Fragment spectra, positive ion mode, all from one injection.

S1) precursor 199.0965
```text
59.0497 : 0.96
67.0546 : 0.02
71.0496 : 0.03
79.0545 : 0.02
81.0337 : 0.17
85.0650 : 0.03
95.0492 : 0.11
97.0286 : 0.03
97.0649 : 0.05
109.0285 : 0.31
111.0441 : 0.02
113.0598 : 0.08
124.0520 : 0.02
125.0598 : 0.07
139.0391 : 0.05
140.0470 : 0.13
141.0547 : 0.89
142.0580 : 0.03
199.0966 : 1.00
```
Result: Ion formula C10H15O4+; adduct and structure open. tR 322 s.
Peak assignments: m/z 59.0497 C3H7O+; m/z 81.0337 C5H5O+; m/z 95.0492 C6H7O+; m/z 97.0649 C6H9O+; m/z 109.0285 C6H5O2+; m/z 113.0598 C6H9O2+; m/z 125.0598 C7H9O2+; m/z 139.0391 C7H7O3+; m/z 140.0470 C7H8O3+•; m/z 141.0547 C7H9O3+; m/z 199.0966 precursor

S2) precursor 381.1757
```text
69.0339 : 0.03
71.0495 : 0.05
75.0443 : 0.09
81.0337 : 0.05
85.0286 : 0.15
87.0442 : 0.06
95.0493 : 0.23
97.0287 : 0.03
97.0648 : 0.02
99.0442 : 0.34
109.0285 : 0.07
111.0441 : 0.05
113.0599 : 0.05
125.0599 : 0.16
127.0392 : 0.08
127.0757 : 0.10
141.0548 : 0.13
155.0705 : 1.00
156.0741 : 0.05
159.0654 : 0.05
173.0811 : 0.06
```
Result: Ion formula C16H29O10+; adduct and structure open. tR 345 s.
Peak assignments: m/z 71.0495 C4H7O+; m/z 75.0443 C3H7O2+; m/z 81.0337 C5H5O+; m/z 85.0286 C4H5O2+; m/z 87.0442 C4H7O2+; m/z 95.0493 C6H7O+; m/z 99.0442 C5H7O2+; m/z 109.0285 C6H5O2+; m/z 111.0441 C6H7O2+; m/z 113.0599 C6H9O2+; m/z 125.0599 C7H9O2+; m/z 127.0392 C6H7O3+; m/z 127.0757 C7H11O2+; m/z 141.0548 C7H9O3+; m/z 155.0705 C8H11O3+; m/z 159.0654 C7H11O4+; m/z 173.0811 C8H13O4+
Candidates for C16H30O11 [M+H-H2O]+, with the chance of each: COCC1OC(OC2C(COC)OC(O)C(OC)C2O)C(OC)C(O)C1O 0.30; COCC1OC(OC2C(COC)OC(O)C(O)C2OC)C(O)C(OC)C1O 0.12; something else 0.58

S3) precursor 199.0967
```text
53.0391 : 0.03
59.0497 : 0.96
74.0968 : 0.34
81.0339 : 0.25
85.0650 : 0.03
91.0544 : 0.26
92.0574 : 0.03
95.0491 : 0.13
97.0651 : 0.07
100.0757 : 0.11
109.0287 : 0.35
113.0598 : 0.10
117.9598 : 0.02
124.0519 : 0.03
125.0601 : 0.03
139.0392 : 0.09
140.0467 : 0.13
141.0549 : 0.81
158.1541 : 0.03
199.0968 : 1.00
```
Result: Ion formula C10H15O4+; adduct and structure open. tR 414 s.
Peak assignments: m/z 59.0497 C3H7O+; m/z 81.0339 C5H5O+; m/z 91.0544 C7H7+; m/z 95.0491 C6H7O+; m/z 97.0651 C6H9O+; m/z 109.0287 C6H5O2+; m/z 113.0598 C6H9O2+; m/z 139.0392 C7H7O3+; m/z 140.0467 C7H8O3+•; m/z 141.0549 C7H9O3+; m/z 199.0968 precursor

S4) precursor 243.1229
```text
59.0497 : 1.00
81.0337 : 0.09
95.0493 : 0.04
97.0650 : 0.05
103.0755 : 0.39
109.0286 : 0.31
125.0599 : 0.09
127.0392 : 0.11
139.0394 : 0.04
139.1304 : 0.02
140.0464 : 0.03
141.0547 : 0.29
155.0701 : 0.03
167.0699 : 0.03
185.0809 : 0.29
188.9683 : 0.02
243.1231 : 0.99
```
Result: Ion formula C12H19O5+; adduct and structure open. tR 379 s.
Peak assignments: m/z 59.0497 C3H7O+; m/z 81.0337 C5H5O+; m/z 97.0650 C6H9O+; m/z 103.0755 C5H11O2+; m/z 109.0286 C6H5O2+; m/z 125.0599 C7H9O2+; m/z 127.0392 C6H7O3+; m/z 141.0547 C7H9O3+; m/z 185.0809 C9H13O4+; m/z 243.1231 precursor

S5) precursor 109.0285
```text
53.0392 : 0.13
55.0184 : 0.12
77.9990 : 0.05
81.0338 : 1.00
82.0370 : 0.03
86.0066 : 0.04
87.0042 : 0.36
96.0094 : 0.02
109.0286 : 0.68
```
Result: Ion formula C6H5O2+; adduct and structure open. tR 331 s.
Peak assignments: m/z 53.0392 C4H5+; m/z 55.0184 C3H3O+; m/z 81.0338 C5H5O+; m/z 109.0286 precursor
Candidates, with the chance of each: 1,4-benzoquinone, O=C1C=CC(=O)C=C1 as [M+H]+ 0.27; 5-Hydroxymethyl-2-furancarboxaldehyde, O=Cc1ccc(CO)o1 as [M+H-H2O]+ 0.10; 1,2-Benzoquinone, O=C1C=CC=CC1=O as [M+H]+ 0.06; something else 0.57

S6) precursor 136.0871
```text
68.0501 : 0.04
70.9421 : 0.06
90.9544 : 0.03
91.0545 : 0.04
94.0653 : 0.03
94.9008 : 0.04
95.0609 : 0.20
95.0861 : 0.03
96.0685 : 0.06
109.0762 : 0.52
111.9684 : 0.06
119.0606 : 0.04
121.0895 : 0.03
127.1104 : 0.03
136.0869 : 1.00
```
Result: Ion formula C7H10N3+; adduct and structure open. tR 447 s.
Peak assignments: m/z 68.0501 C4H6N+; m/z 94.0653 C6H8N+; m/z 95.0609 C5H7N2+; m/z 109.0762 C6H9N2+; m/z 119.0606 C7H7N2+; m/z 136.0869 precursor

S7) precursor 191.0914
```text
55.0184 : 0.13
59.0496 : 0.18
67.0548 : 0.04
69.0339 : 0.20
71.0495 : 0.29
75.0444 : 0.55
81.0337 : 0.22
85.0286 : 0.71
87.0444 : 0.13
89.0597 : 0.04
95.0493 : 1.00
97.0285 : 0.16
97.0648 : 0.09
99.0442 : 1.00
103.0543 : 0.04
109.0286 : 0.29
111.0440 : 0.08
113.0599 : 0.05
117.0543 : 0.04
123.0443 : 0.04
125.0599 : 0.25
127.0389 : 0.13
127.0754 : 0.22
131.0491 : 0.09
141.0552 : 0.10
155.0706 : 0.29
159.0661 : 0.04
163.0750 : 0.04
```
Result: Ion formula C8H15O5+; adduct and structure open. tR 346 s.
Peak assignments: m/z 55.0184 C3H3O+; m/z 59.0496 C3H7O+; m/z 67.0548 C5H7+; m/z 69.0339 C4H5O+; m/z 71.0495 C4H7O+; m/z 75.0444 C3H7O2+; m/z 81.0337 C5H5O+; m/z 85.0286 C4H5O2+; m/z 87.0444 C4H7O2+; m/z 95.0493 C6H7O+; m/z 97.0285 C5H5O2+; m/z 97.0648 C6H9O+; m/z 99.0442 C5H7O2+; m/z 109.0286 C6H5O2+; m/z 111.0440 C6H7O2+; m/z 113.0599 C6H9O2+; m/z 123.0443 C7H7O2+; m/z 125.0599 C7H9O2+; m/z 127.0389 C6H7O3+; m/z 127.0754 C7H11O2+; m/z 141.0552 C7H9O3+; m/z 155.0706 C8H11O3+; m/z 159.0661 C7H11O4+
Candidates, with the chance of each: 2,3-dimethoxy-6,8-dioxabicyclo[3.2.1]octan-4-ol, COC1C2COC(O2)C(O)C1OC as [M+H]+ 0.10; COCC1OC(O)C(OC)C(O)C1O as [M+H-H2O]+ 0.09; something else 0.81

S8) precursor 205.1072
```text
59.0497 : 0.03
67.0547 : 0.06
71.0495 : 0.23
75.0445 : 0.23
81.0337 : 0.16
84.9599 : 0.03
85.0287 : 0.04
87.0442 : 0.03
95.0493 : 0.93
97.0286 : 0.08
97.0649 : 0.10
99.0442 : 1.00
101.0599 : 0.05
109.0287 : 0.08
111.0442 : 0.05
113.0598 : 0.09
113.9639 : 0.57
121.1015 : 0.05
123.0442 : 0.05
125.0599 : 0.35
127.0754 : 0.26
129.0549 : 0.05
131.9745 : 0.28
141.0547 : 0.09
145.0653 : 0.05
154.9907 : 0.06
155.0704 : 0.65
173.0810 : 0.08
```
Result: Ion formula C9H17O5+; adduct and structure open. tR 322 s.
Peak assignments: m/z 67.0547 C5H7+; m/z 71.0495 C4H7O+; m/z 75.0445 C3H7O2+; m/z 81.0337 C5H5O+; m/z 85.0287 C4H5O2+; m/z 95.0493 C6H7O+; m/z 97.0286 C5H5O2+; m/z 97.0649 C6H9O+; m/z 99.0442 C5H7O2+; m/z 101.0599 C5H9O2+; m/z 109.0287 C6H5O2+; m/z 111.0442 C6H7O2+; m/z 113.0598 C6H9O2+; m/z 123.0442 C7H7O2+; m/z 125.0599 C7H9O2+; m/z 127.0754 C7H11O2+; m/z 129.0549 C6H9O3+; m/z 141.0547 C7H9O3+; m/z 155.0704 C8H11O3+; m/z 173.0810 C8H13O4+

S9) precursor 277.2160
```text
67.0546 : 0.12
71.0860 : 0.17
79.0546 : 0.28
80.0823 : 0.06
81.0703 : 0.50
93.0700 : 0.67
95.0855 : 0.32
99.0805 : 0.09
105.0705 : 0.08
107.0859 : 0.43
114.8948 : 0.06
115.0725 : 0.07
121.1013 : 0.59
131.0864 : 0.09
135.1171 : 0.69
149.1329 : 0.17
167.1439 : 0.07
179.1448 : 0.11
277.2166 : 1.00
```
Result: Ion formula C18H29O2+; adduct and structure open. tR 389 s.
Peak assignments: m/z 67.0546 C5H7+; m/z 71.0860 C5H11+; m/z 79.0546 C6H7+; m/z 81.0703 C6H9+; m/z 93.0700 C7H9+; m/z 95.0855 C7H11+; m/z 99.0805 C6H11O+; m/z 105.0705 C8H9+; m/z 107.0859 C8H11+; m/z 121.1013 C9H13+; m/z 131.0864 C10H11+; m/z 135.1171 C10H15+; m/z 149.1329 C11H17+; m/z 167.1439 C11H19O+; m/z 277.2166 precursor

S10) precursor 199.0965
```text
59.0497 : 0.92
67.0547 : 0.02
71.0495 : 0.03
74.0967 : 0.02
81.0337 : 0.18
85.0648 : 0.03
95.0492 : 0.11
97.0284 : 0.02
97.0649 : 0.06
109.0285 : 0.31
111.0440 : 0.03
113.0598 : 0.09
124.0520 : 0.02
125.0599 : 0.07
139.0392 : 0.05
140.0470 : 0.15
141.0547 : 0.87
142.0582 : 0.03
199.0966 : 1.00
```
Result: Ion formula C10H15O4+; adduct and structure open. tR 352 s.
Peak assignments: m/z 59.0497 C3H7O+; m/z 81.0337 C5H5O+; m/z 95.0492 C6H7O+; m/z 97.0649 C6H9O+; m/z 109.0285 C6H5O2+; m/z 113.0598 C6H9O2+; m/z 125.0599 C7H9O2+; m/z 139.0392 C7H7O3+; m/z 140.0470 C7H8O3+•; m/z 141.0547 C7H9O3+; m/z 199.0966 precursor

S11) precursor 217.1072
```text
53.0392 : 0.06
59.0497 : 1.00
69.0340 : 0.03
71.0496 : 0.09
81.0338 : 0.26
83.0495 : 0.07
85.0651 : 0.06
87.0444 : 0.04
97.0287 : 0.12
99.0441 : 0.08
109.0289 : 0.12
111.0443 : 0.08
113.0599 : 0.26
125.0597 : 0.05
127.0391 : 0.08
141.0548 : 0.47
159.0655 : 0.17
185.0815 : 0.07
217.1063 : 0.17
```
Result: Ion formula C10H17O5+; adduct and structure open. tR 342 s.
Peak assignments: m/z 53.0392 C4H5+; m/z 59.0497 C3H7O+; m/z 71.0496 C4H7O+; m/z 81.0338 C5H5O+; m/z 83.0495 C5H7O+; m/z 85.0651 C5H9O+; m/z 87.0444 C4H7O2+; m/z 97.0287 C5H5O2+; m/z 99.0441 C5H7O2+; m/z 109.0289 C6H5O2+; m/z 111.0443 C6H7O2+; m/z 113.0599 C6H9O2+; m/z 125.0597 C7H9O2+; m/z 127.0391 C6H7O3+; m/z 141.0548 C7H9O3+; m/z 159.0655 C7H11O4+; m/z 185.0815 C9H13O4+; m/z 217.1063 precursor

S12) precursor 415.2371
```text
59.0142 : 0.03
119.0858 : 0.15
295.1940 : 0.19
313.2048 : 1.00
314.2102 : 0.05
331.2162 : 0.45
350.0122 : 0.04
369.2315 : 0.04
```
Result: No annotation. tR 465 s.

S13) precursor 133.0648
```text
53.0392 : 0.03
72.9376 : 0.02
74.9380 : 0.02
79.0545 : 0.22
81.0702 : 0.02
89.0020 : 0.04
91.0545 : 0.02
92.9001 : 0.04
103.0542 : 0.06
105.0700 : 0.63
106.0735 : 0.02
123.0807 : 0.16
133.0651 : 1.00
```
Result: Ion formula C9H9O+; adduct and structure open. Class: Benzene and substituted derivatives. tR 353 s.
Peak assignments: m/z 79.0545 C6H7+; m/z 103.0542 C8H7+; m/z 105.0700 C8H9+; m/z 133.0651 precursor

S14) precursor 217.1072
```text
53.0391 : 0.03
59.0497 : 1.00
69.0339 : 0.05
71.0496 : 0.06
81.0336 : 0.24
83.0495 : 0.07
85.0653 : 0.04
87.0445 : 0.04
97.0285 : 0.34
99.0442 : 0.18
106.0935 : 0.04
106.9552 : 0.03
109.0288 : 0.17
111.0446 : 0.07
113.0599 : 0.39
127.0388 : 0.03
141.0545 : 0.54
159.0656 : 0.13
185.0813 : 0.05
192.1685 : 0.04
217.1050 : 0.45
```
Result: Ion formula C10H17O5+; adduct and structure open. tR 372 s.
Peak assignments: m/z 59.0497 C3H7O+; m/z 69.0339 C4H5O+; m/z 71.0496 C4H7O+; m/z 81.0336 C5H5O+; m/z 83.0495 C5H7O+; m/z 85.0653 C5H9O+; m/z 87.0445 C4H7O2+; m/z 97.0285 C5H5O2+; m/z 99.0442 C5H7O2+; m/z 109.0288 C6H5O2+; m/z 111.0446 C6H7O2+; m/z 113.0599 C6H9O2+; m/z 141.0545 C7H9O3+; m/z 159.0656 C7H11O4+; m/z 185.0813 C9H13O4+; m/z 217.1050 precursor

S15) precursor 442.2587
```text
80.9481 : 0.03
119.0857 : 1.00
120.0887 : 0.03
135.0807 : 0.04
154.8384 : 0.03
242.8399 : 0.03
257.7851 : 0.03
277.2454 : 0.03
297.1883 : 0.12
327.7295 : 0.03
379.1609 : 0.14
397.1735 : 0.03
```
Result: No confident match or formula. tR 396 s.

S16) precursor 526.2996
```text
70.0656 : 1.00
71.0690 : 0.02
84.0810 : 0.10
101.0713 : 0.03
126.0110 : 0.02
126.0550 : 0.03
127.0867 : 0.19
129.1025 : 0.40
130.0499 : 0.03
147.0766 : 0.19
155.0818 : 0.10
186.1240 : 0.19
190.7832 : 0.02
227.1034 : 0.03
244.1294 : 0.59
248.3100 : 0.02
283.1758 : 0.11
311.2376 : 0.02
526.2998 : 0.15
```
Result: Ion formula C23H40N7O7+; adduct and structure open. tR 121 s.
Peak assignments: m/z 70.0656 C4H8N+; m/z 84.0810 C5H10N+; m/z 127.0867 C6H11N2O+; m/z 129.1025 C6H13N2O+; m/z 147.0766 C5H11N2O3+; m/z 155.0818 C7H11N2O2+; m/z 186.1240 C8H16N3O2+; m/z 244.1294 C10H18N3O4+; m/z 526.2998 precursor

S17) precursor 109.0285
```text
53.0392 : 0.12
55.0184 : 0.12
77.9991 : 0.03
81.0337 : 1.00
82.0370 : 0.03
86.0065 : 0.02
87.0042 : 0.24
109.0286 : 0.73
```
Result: Ion formula C6H5O2+; adduct and structure open. tR 301 s.
Peak assignments: m/z 53.0392 C4H5+; m/z 55.0184 C3H3O+; m/z 81.0337 C5H5O+; m/z 109.0286 precursor
Candidates, with the chance of each: 1,4-benzoquinone, O=C1C=CC(=O)C=C1 as [M+H]+ 0.27; 5-Hydroxymethyl-2-furancarboxaldehyde, O=Cc1ccc(CO)o1 as [M+H-H2O]+ 0.10; 1,2-Benzoquinone, O=C1C=CC=CC1=O as [M+H]+ 0.06; something else 0.57

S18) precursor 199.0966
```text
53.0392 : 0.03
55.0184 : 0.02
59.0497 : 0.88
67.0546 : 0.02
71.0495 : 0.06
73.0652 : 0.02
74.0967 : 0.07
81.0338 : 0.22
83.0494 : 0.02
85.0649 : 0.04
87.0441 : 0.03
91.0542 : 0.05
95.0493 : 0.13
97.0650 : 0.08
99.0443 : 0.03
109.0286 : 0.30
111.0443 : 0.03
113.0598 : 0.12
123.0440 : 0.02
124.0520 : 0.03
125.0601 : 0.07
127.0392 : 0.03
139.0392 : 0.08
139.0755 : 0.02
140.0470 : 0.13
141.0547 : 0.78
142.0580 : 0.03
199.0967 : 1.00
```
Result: Ion formula C10H15O4+; adduct and structure open. tR 383 s.
Peak assignments: m/z 59.0497 C3H7O+; m/z 71.0495 C4H7O+; m/z 81.0338 C5H5O+; m/z 85.0649 C5H9O+; m/z 91.0542 C7H7+; m/z 95.0493 C6H7O+; m/z 97.0650 C6H9O+; m/z 109.0286 C6H5O2+; m/z 113.0598 C6H9O2+; m/z 125.0601 C7H9O2+; m/z 139.0392 C7H7O3+; m/z 140.0470 C7H8O3+•; m/z 141.0547 C7H9O3+; m/z 199.0967 precursor

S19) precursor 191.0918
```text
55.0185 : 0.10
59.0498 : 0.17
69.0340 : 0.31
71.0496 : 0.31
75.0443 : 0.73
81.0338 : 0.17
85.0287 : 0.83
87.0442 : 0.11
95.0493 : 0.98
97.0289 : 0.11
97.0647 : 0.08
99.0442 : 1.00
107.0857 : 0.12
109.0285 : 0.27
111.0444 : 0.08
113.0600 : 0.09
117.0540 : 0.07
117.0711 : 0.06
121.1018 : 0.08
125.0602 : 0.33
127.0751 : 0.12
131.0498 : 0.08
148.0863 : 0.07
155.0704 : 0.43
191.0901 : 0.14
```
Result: Ion formula C8H15O5+; adduct and structure open. tR 378 s.
Peak assignments: m/z 55.0185 C3H3O+; m/z 59.0498 C3H7O+; m/z 69.0340 C4H5O+; m/z 71.0496 C4H7O+; m/z 75.0443 C3H7O2+; m/z 81.0338 C5H5O+; m/z 85.0287 C4H5O2+; m/z 87.0442 C4H7O2+; m/z 95.0493 C6H7O+; m/z 97.0289 C5H5O2+; m/z 97.0647 C6H9O+; m/z 99.0442 C5H7O2+; m/z 109.0285 C6H5O2+; m/z 111.0444 C6H7O2+; m/z 113.0600 C6H9O2+; m/z 117.0540 C5H9O3+; m/z 125.0602 C7H9O2+; m/z 127.0751 C7H11O2+; m/z 155.0704 C8H11O3+; m/z 191.0901 precursor
Candidates, with the chance of each: 2,3-dimethoxy-6,8-dioxabicyclo[3.2.1]octan-4-ol, COC1C2COC(O2)C(O)C1OC as [M+H]+ 0.10; COCC1OC(O)C(OC)C(O)C1O as [M+H-H2O]+ 0.09; something else 0.81

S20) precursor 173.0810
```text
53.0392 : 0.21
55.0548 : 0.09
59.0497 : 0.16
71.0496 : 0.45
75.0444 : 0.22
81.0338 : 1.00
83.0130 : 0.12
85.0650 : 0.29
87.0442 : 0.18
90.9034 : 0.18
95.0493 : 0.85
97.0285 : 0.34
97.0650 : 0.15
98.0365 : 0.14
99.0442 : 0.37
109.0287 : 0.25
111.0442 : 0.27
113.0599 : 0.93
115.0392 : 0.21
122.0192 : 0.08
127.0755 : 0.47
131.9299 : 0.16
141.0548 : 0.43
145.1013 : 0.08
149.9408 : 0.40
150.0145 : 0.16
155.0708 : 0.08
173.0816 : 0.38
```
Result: Ion formula C8H13O4+; adduct and structure open. tR 334 s.
Peak assignments: m/z 53.0392 C4H5+; m/z 55.0548 C4H7+; m/z 59.0497 C3H7O+; m/z 71.0496 C4H7O+; m/z 75.0444 C3H7O2+; m/z 81.0338 C5H5O+; m/z 83.0130 C4H3O2+; m/z 85.0650 C5H9O+; m/z 87.0442 C4H7O2+; m/z 95.0493 C6H7O+; m/z 97.0285 C5H5O2+; m/z 97.0650 C6H9O+; m/z 99.0442 C5H7O2+; m/z 109.0287 C6H5O2+; m/z 111.0442 C6H7O2+; m/z 113.0599 C6H9O2+; m/z 115.0392 C5H7O3+; m/z 127.0755 C7H11O2+; m/z 141.0548 C7H9O3+; m/z 155.0708 C8H11O3+; m/z 173.0816 precursor

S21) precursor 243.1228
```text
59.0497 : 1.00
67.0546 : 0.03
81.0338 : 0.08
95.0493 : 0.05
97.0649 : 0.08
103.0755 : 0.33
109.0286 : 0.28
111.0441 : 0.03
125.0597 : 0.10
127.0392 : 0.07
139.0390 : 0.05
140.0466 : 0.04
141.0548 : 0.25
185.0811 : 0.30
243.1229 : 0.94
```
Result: Ion formula C12H19O5+; adduct and structure open. tR 349 s.
Peak assignments: m/z 59.0497 C3H7O+; m/z 81.0338 C5H5O+; m/z 95.0493 C6H7O+; m/z 97.0649 C6H9O+; m/z 103.0755 C5H11O2+; m/z 109.0286 C6H5O2+; m/z 125.0597 C7H9O2+; m/z 127.0392 C6H7O3+; m/z 139.0390 C7H7O3+; m/z 141.0548 C7H9O3+; m/z 185.0811 C9H13O4+; m/z 243.1229 precursor

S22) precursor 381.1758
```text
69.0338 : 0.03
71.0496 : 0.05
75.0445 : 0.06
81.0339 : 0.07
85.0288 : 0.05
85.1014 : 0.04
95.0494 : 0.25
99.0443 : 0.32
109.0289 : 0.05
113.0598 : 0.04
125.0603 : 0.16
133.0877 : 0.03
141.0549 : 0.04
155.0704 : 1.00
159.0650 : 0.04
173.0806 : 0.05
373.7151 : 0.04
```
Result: Ion formula C16H29O10+; adduct and structure open. tR 376 s.
Peak assignments: m/z 71.0496 C4H7O+; m/z 75.0445 C3H7O2+; m/z 81.0339 C5H5O+; m/z 85.0288 C4H5O2+; m/z 85.1014 C6H13+; m/z 95.0494 C6H7O+; m/z 99.0443 C5H7O2+; m/z 109.0289 C6H5O2+; m/z 125.0603 C7H9O2+; m/z 155.0704 C8H11O3+; m/z 159.0650 C7H11O4+; m/z 173.0806 C8H13O4+
Candidates for C16H30O11 [M+H-H2O]+, with the chance of each: COCC1OC(OC2C(COC)OC(O)C(OC)C2O)C(OC)C(O)C1O 0.30; COCC1OC(OC2C(COC)OC(O)C(O)C2OC)C(O)C(OC)C1O 0.12; something else 0.58

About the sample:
Source: Homo sapiens
MS platform: Q Exactive
Sample: time: 16:00 h; material: saliva; extract: 80% methanol
Project: SEED - Saliva Dataset
MassIVE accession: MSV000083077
